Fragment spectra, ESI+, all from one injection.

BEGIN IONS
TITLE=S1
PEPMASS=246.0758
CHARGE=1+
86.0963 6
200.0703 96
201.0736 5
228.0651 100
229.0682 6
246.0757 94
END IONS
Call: Assigned ions: 228.0651 C13H10NO3+, 200.0703 C12H10NO2+. Ion C13H12NO4+, likely [M+H]+ of C13H11NO4; structure open. (p = 0.75). Observed at 2.1 min.

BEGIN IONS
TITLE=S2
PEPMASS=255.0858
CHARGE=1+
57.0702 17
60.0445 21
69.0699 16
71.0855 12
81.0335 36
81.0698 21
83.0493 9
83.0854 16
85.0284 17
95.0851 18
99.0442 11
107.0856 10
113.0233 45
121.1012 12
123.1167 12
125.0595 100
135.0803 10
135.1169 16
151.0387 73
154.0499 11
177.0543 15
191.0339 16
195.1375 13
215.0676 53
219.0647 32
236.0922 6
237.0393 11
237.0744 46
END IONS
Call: Ion C12H15O6+, likely [M+H]+ of C12H14O6; structure open. (p = 0.99). Observed at 2.2 min.

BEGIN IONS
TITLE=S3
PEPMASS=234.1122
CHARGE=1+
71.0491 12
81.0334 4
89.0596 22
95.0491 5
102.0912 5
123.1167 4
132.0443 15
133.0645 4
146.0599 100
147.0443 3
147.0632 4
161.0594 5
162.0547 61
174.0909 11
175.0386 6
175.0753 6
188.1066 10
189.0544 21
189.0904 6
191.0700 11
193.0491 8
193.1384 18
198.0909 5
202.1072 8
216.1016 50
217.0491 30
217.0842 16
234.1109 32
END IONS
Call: Ion C13H16NO3+, likely [M+H]+ of C13H15NO3; structure open. (p = 0.88). Observed at 2.3 min.

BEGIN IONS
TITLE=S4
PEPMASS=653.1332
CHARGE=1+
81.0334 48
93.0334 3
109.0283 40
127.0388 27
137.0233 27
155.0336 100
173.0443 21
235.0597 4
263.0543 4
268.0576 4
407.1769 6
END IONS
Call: Fragment formulas: 173.0443 C7H9O5+, 155.0336 C7H7O4+, 137.0233 C7H5O3+, 127.0388 C6H7O3+, 109.0283 C6H5O2+, 81.0334 C5H5O+. Level 4: C28H28O18 | [M+H]+. Observed at 2.3 min.

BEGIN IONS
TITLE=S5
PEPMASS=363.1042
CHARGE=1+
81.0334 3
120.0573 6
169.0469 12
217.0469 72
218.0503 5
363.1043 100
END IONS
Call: Fragments: 217.0469 C10H10NaO4+, 169.0469 C6H10NaO4+. Ion C16H20NaO8+, likely [M+Na]+ of C16H20O8; structure open. (p = 0.99). Observed at 2.4 min.

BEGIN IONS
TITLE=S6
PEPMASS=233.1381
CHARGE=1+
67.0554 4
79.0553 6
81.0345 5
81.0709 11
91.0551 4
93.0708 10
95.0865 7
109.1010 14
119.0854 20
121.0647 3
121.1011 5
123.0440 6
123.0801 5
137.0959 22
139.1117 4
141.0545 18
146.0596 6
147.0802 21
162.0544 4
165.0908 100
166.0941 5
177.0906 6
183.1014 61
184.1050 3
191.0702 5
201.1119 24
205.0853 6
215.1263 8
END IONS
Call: Fragment formulas: 183.1014 C10H15O3+, 165.0908 C10H13O2+. Ion C11H21O5+, likely [M+H]+ of C11H20O5; structure open. (p = 0.96). Observed at 2.4 min.

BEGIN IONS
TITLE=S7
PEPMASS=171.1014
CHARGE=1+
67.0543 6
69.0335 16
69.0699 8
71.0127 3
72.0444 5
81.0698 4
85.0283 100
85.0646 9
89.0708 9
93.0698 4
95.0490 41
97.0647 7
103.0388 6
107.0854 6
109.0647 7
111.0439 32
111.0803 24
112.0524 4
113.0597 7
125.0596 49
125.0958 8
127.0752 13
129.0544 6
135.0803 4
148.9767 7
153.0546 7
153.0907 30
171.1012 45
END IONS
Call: Ion C9H15O3+, likely [M+H]+ of C9H14O3; structure open. (p = 0.95). Observed at 2.5 min.
Structure candidates for C9H14O3 [M+H]+, most likely first: CC1=CC(=O)CC(CC(C)O)O1 (in silico): 0.11; 7-methyl-1,6-dioxaspiro[4.5]decan-9-one, CC1CC(=O)CC2(CCCO2)O1: 0.03; none of these: 0.86

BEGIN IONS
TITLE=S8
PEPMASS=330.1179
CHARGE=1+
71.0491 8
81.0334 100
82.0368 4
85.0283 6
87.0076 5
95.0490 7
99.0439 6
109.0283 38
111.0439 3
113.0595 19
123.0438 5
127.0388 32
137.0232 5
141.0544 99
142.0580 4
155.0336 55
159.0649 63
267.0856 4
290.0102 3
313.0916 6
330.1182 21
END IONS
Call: Main product ions: 159.0649 C7H11O4+, 155.0336 C7H7O4+, 141.0544 C7H9O3+, 127.0388 C6H7O3+, 109.0283 C6H5O2+, 81.0334 C5H5O+. The ion is C14H20NO8+. (p = 1.00). Observed at 2.5 min.

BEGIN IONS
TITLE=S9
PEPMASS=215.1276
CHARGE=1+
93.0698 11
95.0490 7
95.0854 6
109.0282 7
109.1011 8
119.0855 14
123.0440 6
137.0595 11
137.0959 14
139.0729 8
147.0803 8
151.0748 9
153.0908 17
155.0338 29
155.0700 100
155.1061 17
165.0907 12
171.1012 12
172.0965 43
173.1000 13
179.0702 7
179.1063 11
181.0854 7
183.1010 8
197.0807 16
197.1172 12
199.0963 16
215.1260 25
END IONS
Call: Peaks explained: 155.1061 C9H15O2+, 155.0700 C8H11O3+. Ion C11H19O4+, likely [M+H]+ of C11H18O4; structure open. (p = 0.91). Observed at 2.6 min.

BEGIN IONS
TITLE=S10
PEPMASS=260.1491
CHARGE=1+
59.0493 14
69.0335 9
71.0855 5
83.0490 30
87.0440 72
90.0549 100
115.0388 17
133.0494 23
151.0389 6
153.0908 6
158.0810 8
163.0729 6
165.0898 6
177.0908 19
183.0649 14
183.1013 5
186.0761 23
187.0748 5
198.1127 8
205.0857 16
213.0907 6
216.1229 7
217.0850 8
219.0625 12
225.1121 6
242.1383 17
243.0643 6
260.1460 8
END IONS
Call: Fragments: 186.0761 C8H12NO4+, 177.0908 C11H13O2+, 133.0494 C5H9O4+, 90.0549 C3H8NO2+, 87.0440 C4H7O2+, 83.0490 C5H7O+. The ion is C12H22NO5+. Class: Carboxylic acids and derivatives. (p = 0.99). Observed at 2.6 min.

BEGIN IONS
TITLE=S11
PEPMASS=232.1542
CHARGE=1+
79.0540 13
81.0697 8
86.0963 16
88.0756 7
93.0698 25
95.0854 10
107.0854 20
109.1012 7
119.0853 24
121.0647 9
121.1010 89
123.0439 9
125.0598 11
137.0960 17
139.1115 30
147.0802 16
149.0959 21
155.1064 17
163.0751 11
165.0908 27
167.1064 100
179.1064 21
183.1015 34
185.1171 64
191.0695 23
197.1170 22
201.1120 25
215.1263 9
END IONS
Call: Ion C11H22NO4+, likely [M+NH4]+ of C11H18O4; structure open. (p = 0.99). Observed at 2.6 min.

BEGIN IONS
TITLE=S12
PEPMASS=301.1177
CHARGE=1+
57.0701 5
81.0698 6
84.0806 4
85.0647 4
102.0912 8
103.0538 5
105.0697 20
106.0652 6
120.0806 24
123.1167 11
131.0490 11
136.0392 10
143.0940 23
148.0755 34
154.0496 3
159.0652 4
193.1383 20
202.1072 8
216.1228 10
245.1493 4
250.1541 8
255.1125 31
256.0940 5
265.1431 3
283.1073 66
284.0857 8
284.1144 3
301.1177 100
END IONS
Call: The ion is C16H17N2O4+. (p = 1.00). Observed at 2.6 min.

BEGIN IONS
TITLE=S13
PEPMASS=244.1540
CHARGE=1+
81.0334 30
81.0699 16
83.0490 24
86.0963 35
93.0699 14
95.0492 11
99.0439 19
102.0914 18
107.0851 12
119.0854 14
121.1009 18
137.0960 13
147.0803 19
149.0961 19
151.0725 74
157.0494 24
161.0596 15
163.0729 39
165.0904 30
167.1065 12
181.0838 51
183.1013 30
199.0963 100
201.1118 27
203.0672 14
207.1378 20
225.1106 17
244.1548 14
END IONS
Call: The ion is C12H22NO4+. (p = 0.97). Observed at 2.6 min.

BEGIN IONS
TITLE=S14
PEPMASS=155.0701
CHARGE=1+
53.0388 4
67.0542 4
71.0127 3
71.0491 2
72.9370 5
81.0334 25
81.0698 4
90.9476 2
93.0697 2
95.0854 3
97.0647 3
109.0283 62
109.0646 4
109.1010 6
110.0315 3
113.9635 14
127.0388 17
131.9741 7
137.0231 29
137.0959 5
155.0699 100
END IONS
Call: The ion is C8H11O3+. (p = 0.99). Observed at 2.6 min.

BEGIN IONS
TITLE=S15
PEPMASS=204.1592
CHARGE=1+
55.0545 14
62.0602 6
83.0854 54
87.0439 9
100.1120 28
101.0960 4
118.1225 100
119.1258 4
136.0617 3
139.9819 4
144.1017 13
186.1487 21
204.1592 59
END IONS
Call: The ion is C10H22NO3+. (p = 0.99). Observed at 2.7 min.

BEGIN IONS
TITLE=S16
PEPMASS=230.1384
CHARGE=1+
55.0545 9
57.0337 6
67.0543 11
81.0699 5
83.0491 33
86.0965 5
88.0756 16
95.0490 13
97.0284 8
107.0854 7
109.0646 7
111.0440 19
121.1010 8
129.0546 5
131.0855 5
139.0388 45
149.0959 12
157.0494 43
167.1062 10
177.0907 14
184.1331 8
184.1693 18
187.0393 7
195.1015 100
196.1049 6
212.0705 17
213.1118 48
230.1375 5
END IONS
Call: Ion C11H20NO4+, likely [M+NH4]+ of C11H16O4; structure open. (p = 0.99). Observed at 2.7 min.

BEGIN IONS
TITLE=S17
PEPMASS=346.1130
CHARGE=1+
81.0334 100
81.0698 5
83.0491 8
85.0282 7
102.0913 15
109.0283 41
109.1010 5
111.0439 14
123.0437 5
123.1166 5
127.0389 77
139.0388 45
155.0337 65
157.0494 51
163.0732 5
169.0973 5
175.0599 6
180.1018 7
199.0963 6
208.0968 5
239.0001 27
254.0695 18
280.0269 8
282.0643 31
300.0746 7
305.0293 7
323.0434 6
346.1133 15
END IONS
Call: Ion C14H20NO9+, likely [M+NH4]+ of C14H16O9; structure open. (p = 0.96). Observed at 2.7 min.

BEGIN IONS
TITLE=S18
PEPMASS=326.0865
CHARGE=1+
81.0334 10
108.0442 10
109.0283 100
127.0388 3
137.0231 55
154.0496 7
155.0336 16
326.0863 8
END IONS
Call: Main product ions: 155.0336 C7H7O4+, 154.0496 C7H8NO3+, 137.0231 C7H5O3+, 109.0283 C6H5O2+, 108.0442 C6H6NO+, 81.0334 C5H5O+. Tentative composition C14H16NO8+. (p = 0.51). Observed at 2.8 min.

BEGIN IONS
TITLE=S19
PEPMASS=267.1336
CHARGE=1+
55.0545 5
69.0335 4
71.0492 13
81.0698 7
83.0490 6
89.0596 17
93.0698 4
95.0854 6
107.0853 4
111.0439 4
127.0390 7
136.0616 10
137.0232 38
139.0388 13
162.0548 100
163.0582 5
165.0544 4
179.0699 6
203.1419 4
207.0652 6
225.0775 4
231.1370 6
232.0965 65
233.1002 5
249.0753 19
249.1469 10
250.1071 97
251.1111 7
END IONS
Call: Ion C13H19N2O4+, likely [M+NH4]+ of C13H15NO4; structure open. (p = 0.87). Observed at 2.8 min.

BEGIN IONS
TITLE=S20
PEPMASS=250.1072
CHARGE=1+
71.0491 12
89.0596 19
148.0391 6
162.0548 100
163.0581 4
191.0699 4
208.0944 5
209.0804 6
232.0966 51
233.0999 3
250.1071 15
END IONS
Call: The ion is C13H16NO4+. (p = 0.99). Observed at 2.8 min.

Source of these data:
Organism: Alternaria
MS platform: Q Exactive
Study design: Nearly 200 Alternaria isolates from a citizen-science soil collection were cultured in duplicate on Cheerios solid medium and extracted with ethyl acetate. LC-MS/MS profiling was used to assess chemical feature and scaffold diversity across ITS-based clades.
Time: 3 weeks
Material: fungal culture extract
Extract: ethyl acetate
Method: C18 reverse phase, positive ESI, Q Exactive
Title: Chemical and Genetic Fungal Diversity
